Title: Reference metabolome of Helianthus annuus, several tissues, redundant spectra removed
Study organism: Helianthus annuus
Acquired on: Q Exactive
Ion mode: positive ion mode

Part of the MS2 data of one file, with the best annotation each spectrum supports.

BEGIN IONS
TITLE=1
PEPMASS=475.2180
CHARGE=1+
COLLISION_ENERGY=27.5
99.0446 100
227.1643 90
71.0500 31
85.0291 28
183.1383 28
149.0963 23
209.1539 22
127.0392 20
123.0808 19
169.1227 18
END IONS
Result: The ion is C22H35O11+. (p = 0.93).
Peak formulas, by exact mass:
  71.0500 C4H7O+
  85.0291 C4H5O2+
  99.0446 C5H7O2+
  123.0808 C8H11O+
  127.0392 C6H7O3+
  149.0963 C10H13O+
  169.1227 C10H17O2+
  183.1383 C11H19O2+
  209.1539 C13H21O2+
  227.1643 C13H23O3+

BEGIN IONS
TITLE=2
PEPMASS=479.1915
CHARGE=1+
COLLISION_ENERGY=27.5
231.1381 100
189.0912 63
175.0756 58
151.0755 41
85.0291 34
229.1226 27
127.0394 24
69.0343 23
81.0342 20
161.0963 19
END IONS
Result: The ion is C24H31O10+. (p = 0.93).
Peak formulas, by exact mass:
  69.0343 C4H5O+
  81.0342 C5H5O+
  85.0291 C4H5O2+
  127.0394 C6H7O3+
  151.0755 C9H11O2+
  161.0963 C11H13O+
  175.0756 C11H11O2+
  189.0912 C12H13O2+
  229.1226 C15H17O2+
  231.1381 C15H19O2+

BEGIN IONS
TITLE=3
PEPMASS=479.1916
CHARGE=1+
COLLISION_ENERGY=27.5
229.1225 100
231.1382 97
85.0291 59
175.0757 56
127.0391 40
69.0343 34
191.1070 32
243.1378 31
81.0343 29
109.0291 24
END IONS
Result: The ion is C24H31O10+. (p = 0.93).
Peak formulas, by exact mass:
  69.0343 C4H5O+
  81.0343 C5H5O+
  85.0291 C4H5O2+
  109.0291 C6H5O2+
  127.0391 C6H7O3+
  175.0757 C11H11O2+
  191.1070 C12H15O2+
  229.1225 C15H17O2+
  231.1382 C15H19O2+
  243.1378 C16H19O2+

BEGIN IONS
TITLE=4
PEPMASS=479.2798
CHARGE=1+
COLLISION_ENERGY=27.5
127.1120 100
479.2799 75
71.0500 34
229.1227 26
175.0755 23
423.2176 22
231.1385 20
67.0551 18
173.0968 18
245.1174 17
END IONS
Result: The ion is C30H39O5+. (p = 0.97).
Peak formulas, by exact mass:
  67.0551 C5H7+
  71.0500 C4H7O+
  127.1120 C8H15O+
  173.0968 C12H13O+
  175.0755 C11H11O2+
  229.1227 C15H17O2+
  231.1385 C15H19O2+
  245.1174 C15H17O3+
  423.2176 C26H31O5+ (loss of C4H8)
  479.2799 C30H39O5+ precursor

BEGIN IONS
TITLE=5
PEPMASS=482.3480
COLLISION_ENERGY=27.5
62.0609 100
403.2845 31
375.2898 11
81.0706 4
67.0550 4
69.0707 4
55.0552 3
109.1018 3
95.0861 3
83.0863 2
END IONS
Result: No confident match or formula.

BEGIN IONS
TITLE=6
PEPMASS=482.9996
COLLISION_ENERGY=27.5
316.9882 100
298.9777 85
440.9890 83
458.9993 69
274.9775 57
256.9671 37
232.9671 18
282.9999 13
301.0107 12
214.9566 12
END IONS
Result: Unknown.

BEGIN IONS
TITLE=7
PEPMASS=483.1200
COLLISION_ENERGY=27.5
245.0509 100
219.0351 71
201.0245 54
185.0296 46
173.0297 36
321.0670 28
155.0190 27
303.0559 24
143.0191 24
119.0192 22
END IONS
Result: Unassigned.

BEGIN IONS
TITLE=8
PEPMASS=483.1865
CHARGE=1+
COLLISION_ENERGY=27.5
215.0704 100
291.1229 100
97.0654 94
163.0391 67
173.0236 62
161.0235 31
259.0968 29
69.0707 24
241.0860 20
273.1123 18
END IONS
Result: Likely formula C23H30O11 ([M+H]+, ion C23H31O11+). (p = 0.92).
Peak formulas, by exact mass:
  69.0707 C5H9+
  97.0654 C6H9O+
  161.0235 C9H5O3+
  163.0391 C9H7O3+
  215.0704 C13H11O3+
  241.0860 C15H13O3+
  259.0968 C15H15O4+
  273.1123 C16H17O4+
  291.1229 C16H19O5+

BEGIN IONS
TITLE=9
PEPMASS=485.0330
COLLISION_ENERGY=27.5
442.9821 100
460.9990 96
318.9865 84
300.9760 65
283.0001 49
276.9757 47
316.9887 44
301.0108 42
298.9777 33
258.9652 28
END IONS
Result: Not annotated.

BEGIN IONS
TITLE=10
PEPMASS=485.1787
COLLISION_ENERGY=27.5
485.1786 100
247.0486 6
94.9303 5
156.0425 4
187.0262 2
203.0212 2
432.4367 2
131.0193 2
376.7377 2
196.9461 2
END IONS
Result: Not annotated.

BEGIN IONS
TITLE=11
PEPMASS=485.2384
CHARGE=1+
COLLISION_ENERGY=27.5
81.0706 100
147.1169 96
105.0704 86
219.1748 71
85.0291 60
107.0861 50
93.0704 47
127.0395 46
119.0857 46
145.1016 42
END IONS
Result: The ion is C24H37O10+. (p = 0.98).
Peak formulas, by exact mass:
  81.0706 C6H9+
  85.0291 C4H5O2+
  93.0704 C7H9+
  105.0704 C8H9+
  107.0861 C8H11+
  119.0857 C9H11+
  127.0395 C6H7O3+
  145.1016 C11H13+
  147.1169 C11H15+
  219.1748 C15H23O+

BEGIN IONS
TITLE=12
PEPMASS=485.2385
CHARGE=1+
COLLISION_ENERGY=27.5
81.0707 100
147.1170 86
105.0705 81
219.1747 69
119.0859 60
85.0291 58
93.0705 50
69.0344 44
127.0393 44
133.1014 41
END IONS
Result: The ion is C24H37O10+. (p = 0.98).
Peak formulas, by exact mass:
  69.0344 C4H5O+
  81.0707 C6H9+
  85.0291 C4H5O2+
  93.0705 C7H9+
  105.0705 C8H9+
  119.0859 C9H11+
  127.0393 C6H7O3+
  133.1014 C10H13+
  147.1170 C11H15+
  219.1747 C15H23O+

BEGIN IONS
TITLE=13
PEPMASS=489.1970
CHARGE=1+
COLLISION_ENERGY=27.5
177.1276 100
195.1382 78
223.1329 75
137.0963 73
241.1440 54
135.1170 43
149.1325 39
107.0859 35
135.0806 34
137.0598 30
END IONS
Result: Likely formula C22H32O12 ([M+H]+, ion C22H33O12+). (p = 0.94).
Peak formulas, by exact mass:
  107.0859 C8H11+
  135.0806 C9H11O+
  135.1170 C10H15+
  137.0598 C8H9O2+
  137.0963 C9H13O+
  149.1325 C11H17+
  177.1276 C12H17O+
  195.1382 C12H19O2+
  223.1329 C13H19O3+
  241.1440 C13H21O4+

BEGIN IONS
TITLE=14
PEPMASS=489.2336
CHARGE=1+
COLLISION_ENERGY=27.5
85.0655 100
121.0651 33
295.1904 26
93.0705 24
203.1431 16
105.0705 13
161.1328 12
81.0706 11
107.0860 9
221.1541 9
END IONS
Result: Tentative composition C23H37O11+. (p = 0.82).
Peak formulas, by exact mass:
  81.0706 C6H9+
  85.0655 C5H9O+
  93.0705 C7H9+
  105.0705 C8H9+
  107.0860 C8H11+
  121.0651 C8H9O+
  161.1328 C12H17+
  203.1431 C14H19O+
  221.1541 C14H21O2+
  295.1904 C17H27O4+

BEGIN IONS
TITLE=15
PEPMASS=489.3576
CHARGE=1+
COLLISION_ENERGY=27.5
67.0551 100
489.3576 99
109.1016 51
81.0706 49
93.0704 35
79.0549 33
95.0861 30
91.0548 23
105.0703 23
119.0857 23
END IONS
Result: The ion is C30H49O5+. (p = 1.00).
Peak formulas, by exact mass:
  67.0551 C5H7+
  79.0549 C6H7+
  81.0706 C6H9+
  91.0548 C7H7+
  93.0704 C7H9+
  95.0861 C7H11+
  105.0703 C8H9+
  109.1016 C8H13+
  119.0857 C9H11+
  489.3576 C30H49O5+ precursor

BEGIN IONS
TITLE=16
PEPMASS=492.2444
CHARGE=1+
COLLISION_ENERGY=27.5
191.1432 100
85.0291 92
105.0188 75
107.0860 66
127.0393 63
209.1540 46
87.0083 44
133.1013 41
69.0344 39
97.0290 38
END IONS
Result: Likely formula C22H34O11 ([M+NH4]+, ion C22H38NO11+). (p = 0.98).
Peak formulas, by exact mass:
  69.0344 C4H5O+
  85.0291 C4H5O2+
  87.0083 C3H3O3+
  97.0290 C5H5O2+
  105.0188 C3H5O4+
  107.0860 C8H11+
  127.0393 C6H7O3+
  133.1013 C10H13+
  191.1432 C13H19O+
  209.1540 C13H21O2+

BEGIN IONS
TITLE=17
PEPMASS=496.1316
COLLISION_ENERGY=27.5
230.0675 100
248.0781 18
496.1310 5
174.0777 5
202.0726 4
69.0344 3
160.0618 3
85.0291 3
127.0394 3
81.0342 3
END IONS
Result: Not annotated.

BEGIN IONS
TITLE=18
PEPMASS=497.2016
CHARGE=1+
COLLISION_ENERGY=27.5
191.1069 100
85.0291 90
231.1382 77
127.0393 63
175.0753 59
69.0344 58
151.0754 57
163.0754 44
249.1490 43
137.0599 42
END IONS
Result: The ion is C24H33O11+. (p = 0.99).
Peak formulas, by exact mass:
  69.0344 C4H5O+
  85.0291 C4H5O2+
  127.0393 C6H7O3+
  137.0599 C8H9O2+
  151.0754 C9H11O2+
  163.0754 C10H11O2+
  175.0753 C11H11O2+
  191.1069 C12H15O2+
  231.1382 C15H19O2+
  249.1490 C15H21O3+

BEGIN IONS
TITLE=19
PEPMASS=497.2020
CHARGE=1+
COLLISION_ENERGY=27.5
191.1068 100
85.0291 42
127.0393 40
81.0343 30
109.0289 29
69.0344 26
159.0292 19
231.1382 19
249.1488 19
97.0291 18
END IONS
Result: The ion is C24H33O11+. (p = 0.99).
Peak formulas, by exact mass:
  69.0344 C4H5O+
  81.0343 C5H5O+
  85.0291 C4H5O2+
  97.0291 C5H5O2+
  109.0289 C6H5O2+
  127.0393 C6H7O3+
  159.0292 C6H7O5+
  191.1068 C12H15O2+
  231.1382 C15H19O2+
  249.1488 C15H21O3+

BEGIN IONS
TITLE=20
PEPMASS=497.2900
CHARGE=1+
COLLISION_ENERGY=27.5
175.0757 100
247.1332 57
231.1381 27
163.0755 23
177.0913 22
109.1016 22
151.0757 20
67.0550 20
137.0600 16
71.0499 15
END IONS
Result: The ion is C30H41O6+. (p = 1.00).
Peak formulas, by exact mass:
  67.0550 C5H7+
  71.0499 C4H7O+
  109.1016 C8H13+
  137.0600 C8H9O2+
  151.0757 C9H11O2+
  163.0755 C10H11O2+
  175.0757 C11H11O2+
  177.0913 C11H13O2+
  231.1381 C15H19O2+
  247.1332 C15H19O3+
